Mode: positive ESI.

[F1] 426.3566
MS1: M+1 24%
strong (>30%): 85.028 [C4H5O2+] 426.356 [precursor]
medium (5-30%): 60.080 [C3H10N+] 367.288
weak (<5%): 83.087 95.084 144.098 157.048 247.249 265.253
Identity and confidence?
The ion is C25H48NO4+. Class: Fatty Acyls. RT = 168 s

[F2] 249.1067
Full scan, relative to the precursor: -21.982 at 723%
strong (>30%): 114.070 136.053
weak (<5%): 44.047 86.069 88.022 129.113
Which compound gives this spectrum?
The ion is C8H14N6NaO2+. This ion alone may not settle the call. RT = 164 s

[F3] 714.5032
strong (>30%): 184.076 [C12H10NO+] 531.451 573.456 573.476 573.493 655.448 707.481 707.534 707.582
medium (5-30%): 185.069 325.257 325.287 364.259 390.294 655.319 655.362 655.477
Identity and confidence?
The ion is C37H74NNaO8P+. Class: Glycerophospholipids. This ion alone may not settle the call. RT = 147 s

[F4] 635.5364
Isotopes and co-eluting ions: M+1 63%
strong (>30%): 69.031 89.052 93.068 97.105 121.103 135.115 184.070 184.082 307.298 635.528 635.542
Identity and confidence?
No confident match or formula. RT = 141 s

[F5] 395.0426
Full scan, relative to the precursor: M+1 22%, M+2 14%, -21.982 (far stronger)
strong (>30%): 59.059 [C2H7N2+]
medium (5-30%): 219.976 253.984 378.100
What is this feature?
The ion is C16H17KN2NaO4S+. This ion alone may not settle the call. RT = 155 s

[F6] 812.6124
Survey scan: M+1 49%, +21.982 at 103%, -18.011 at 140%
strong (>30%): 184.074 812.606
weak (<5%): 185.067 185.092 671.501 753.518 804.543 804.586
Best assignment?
Level 3: PC 38:3 | C46H86NO8P | [M+H]+. RT = 142 s

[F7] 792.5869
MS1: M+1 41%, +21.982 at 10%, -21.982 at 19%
strong (>30%): 184.072 [C5H15NO4P+] 792.590 [precursor]
weak (<5%): 185.077 651.533 651.558 733.488 790.120 790.562
Which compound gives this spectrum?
Lipid: PC O-38:6 (C46H82NO7P, [M+H]+). RT = 139 s

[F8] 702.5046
strong (>30%): 184.072 [C5H15NO4P+] 339.283
medium (5-30%): 111.115 133.084 184.093 185.084 311.247 311.264 313.266 313.293 338.253 364.270 390.269 392.281 [C23H38NO4+] 438.312 [C25H45NO3P+] 462.302 561.495 561.549
What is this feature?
Lipid: PC 30:2 (C38H72NO8P, [M+H]+). RT = 146 s

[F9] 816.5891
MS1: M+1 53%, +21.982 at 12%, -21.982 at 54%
strong (>30%): 184.072
medium (5-30%): 774.594
weak (<5%): 550.323 757.458 757.493 757.520 [C43H75NaO7P+ (C3H9N lost)]
Identity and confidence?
The ion is C46H84NNaO7P+. Class: Glycerophospholipids. This ion alone may not settle the call. RT = 138 s

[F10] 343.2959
strong (>30%): 240.233 [C15H30NO+]
medium (5-30%): 183.172
weak (<5%): 57.070 [C4H9+] 95.087 [C7H11+] 109.098
Which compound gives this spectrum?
[M+H]+, C19H38N2O3, CCCCCCCCCCCC(=O)NCCC[N+](C)(C)CC(=O)[O-], Lauramidopropyl betaine [level 2] Branching and double-bond position are not determined by this spectrum. Compound class: Organic acids and derivatives / Carboxylic acids and derivatives. RT = 169 s

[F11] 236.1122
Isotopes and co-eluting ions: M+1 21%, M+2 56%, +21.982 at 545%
strong (>30%): 138.056 [C7H8NO2+ (C2H10O4 lost)] 144.068
medium (5-30%): 56.051 [C3H6N+] 61.029 [C2H5O2+] 69.037 83.050 [C5H7O+] 84.042 96.044 [C5H6NO+] 97.026 97.035 98.060 [C5H8NO+] 109.027 [C6H5O2+] 126.056 [C6H8NO2+]
weak (<5%): 43.016 55.017 60.041 68.043 70.061
What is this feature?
C9H18NO6+; most likely C9H17NO6 as [M+H]+. No structure assigned. Class: Organooxygen compounds. RT = 162 s.
Candidates for C9H17NO6 [M+H]+, with the chance of each: Methyl 2-acetamido-2-deoxy-glucopyranoside, COC1OC(CO)C(O)C(O)C1NC(C)=O 11%; COC1C(O)C(CO)OC(O)C1NC(C)=O 4%; none of these 85%

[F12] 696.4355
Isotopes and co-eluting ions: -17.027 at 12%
strong (>30%): 89.060 [C4H9O2+] 133.084 [C6H13O3+] 177.112 [C8H17O4+] 679.415 [C30H63O16+ (NH3 lost)] 696.435 [precursor]
medium (5-30%): 45.031 131.069 [C6H11O3+] 175.089 219.123 [C10H19O5+] 221.126 221.139 [C10H21O5+] 221.149 265.166 [C12H25O6+] 309.185 [C21H25O2+] 353.209 [C23H29O3+] 353.230 635.375 679.466
Best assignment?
The ion is C30H66NO16+. Class: Organooxygen compounds. RT = 140 s

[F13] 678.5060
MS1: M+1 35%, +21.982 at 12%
strong (>30%): 184.072 [C5H15NO4P+] 678.514 [precursor]
Identity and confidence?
C36H73NO8P+; most likely C36H72NO8P as [M+H]+. No structure assigned. Class: Glycerophospholipids. RT = 150 s

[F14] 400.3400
strong (>30%): 85.028 [C4H5O2+] 400.338 [precursor]
medium (5-30%): 60.080 [C3H10N+] 341.263
weak (<5%): 144.100 239.238
Which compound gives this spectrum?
The ion is C23H46NO4+. Class: Fatty Acyls. RT = 169 s

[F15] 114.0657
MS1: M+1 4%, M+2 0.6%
strong (>30%): 44.049 [C2H6N+ (C2H2N2O lost)]
medium (5-30%): 43.029
weak (<5%): 114.067 [precursor]
What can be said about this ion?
The ion is C4H8N3O+. Possibly formed in the source. RT = 168 s

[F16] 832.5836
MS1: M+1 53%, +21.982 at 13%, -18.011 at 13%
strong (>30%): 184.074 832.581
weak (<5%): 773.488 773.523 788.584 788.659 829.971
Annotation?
phosphatidylcholine; PC 40:7; C48H82NO8P; [M+H]+. Only the total of carbons and double bonds is known. RT = 140 s

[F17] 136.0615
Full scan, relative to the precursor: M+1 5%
strong (>30%): 119.035 [C5H3N4+ (NH3 lost)]
medium (5-30%): 65.015 67.027 92.026 [C4H2N3+ (CH4N2 lost)] 94.042
weak (<5%): 55.031 109.049 [C4H5N4+ (HCN lost)]
What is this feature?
The ion is C5H6N5+. Class: Imidazopyrimidines. RT = 155 s

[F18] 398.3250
strong (>30%): 85.028 [C4H5O2+] 136.061 [C4H10NO4+]
medium (5-30%): 60.080 [C3H10N+] 398.319
weak (<5%): 95.087 97.030 135.120 144.103 219.206 237.219 339.249
What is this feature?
Level 3: CAR 16:1 | C23H43NO4 | [M+H]+. RT = 171 s

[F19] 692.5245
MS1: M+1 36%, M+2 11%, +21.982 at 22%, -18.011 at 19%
strong (>30%): 184.074
medium (5-30%): 551.504 [C35H67O4+] 678.492
weak (<5%): 690.392
Best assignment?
The ion is C37H75NO8P+. Class: Glycerophospholipids. RT = 150 s

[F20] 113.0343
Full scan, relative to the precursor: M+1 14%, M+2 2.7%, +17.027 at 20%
strong (>30%): 70.029 [C3H4NO+ (HNCO lost)] 96.007 [C4H2NO2+ (NH3 lost)]
medium (5-30%): 40.021 42.034 [C2H4N+ (C2HNO2 lost)] 43.016 43.021 43.031 44.014 [CH2NO+ (C3H3NO lost)] 68.011 95.022
weak (<5%): 41.025 53.001
Best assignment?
Putatively Uracil (C4H4N2O2, [M+H]+): O=c1cc[nH]c(=O)[nH]1. Class: Organoheterocyclic compounds > Diazines. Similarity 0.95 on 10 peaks. RT = 158 s

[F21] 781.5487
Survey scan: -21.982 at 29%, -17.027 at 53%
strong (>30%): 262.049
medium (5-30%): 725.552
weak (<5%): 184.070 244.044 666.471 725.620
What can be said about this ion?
No confident match or formula. RT = 176 s

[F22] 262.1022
strong (>30%): 60.044 [C2H6NO+] 130.061 [C4H8N3O2+]
medium (5-30%): 71.013 [C3H3O2+] 98.036
weak (<5%): 55.016 57.031 61.031 70.038 71.031 73.026 85.030 86.022 97.031
Best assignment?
C9H16N3O6+; most likely C9H15N3O6 as [M+H]+. No structure assigned. RT = 171 s

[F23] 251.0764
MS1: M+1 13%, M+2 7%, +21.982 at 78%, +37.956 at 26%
strong (>30%): 137.046 [C5H5N4O+]
medium (5-30%): 59.050 [C3H7O+]
weak (<5%): 67.016
What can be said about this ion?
C10H11N4O4+; most likely C10H10N4O4 as [M+H]+. No structure assigned. RT = 128 s.
Candidates for C10H10N4O4 [M+H]+, with the chance of each: O=c1[nH]cnc2c1ncn2C1OC(CO)=CC1O 7%; O=c1[nH]cnc2c1ncn2C1C=C(O)C(CO)O1 (in silico) 4%; none of these 89%

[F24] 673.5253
strong (>30%): 184.072 [C5H15NO4P+]
medium (5-30%): 673.534 [precursor]
weak (<5%): 104.110 655.517 655.549
Best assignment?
sphingomyelin; SM 32:2;O2; C37H73N2O6P; [M+H]+. RT = 177 s

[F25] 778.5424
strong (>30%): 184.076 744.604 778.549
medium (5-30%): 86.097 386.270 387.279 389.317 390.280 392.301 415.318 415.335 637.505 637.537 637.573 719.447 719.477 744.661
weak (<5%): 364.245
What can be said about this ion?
No confident match or formula. RT = 143 s

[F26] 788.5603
strong (>30%): 184.072
medium (5-30%): 185.084 186.082 729.486 [C41H71NaO7P+ (C3H9N lost)]
weak (<5%): 385.272 385.299 404.292 647.515 729.527 786.210
Identity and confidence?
The ion is C44H80NNaO7P+. Class: Glycerophospholipids. RT = 140 s

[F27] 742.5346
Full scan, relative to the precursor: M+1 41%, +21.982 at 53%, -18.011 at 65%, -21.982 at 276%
strong (>30%): 184.076 [C12H10NO+] 601.519 [C39H69O4+]
medium (5-30%): 683.387 683.435 683.461 [C38H68O8P+ (C3H9N lost)] 706.540
weak (<5%): 89.059 134.085 162.956 185.071 559.476 599.666 600.513 683.520 704.319 706.592
What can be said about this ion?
The ion is C41H77NO8P+. Class: Glycerophospholipids. RT = 149 s

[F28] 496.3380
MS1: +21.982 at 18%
strong (>30%): 104.110 184.072 [C5H15NO4P+]
medium (5-30%): 283.170 419.254 [C21H40O6P+ (C3H11NO lost)] 478.322 496.339 [precursor]
weak (<5%): 86.092 258.099 258.122
Annotation?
LPC 16:0, C24H50NO7P, [M+H]+ (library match). Class: lysophosphatidylcholine. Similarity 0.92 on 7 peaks. RT = 151 s

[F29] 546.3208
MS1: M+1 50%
strong (>30%): 146.982 [C2H5NaO4P+] 184.074 487.236 487.273 546.329
medium (5-30%): 86.093 104.099 136.059 [C4H10NO4+] 341.263 528.346
What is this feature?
The ion is C25H50NNaO8P+. Class: Glycerophospholipids. This ion alone may not settle the call. RT = 166 s

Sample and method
Organism or sample type: Homo sapiens
Acquired on: ABI Sciex 6600 TripleTOF
This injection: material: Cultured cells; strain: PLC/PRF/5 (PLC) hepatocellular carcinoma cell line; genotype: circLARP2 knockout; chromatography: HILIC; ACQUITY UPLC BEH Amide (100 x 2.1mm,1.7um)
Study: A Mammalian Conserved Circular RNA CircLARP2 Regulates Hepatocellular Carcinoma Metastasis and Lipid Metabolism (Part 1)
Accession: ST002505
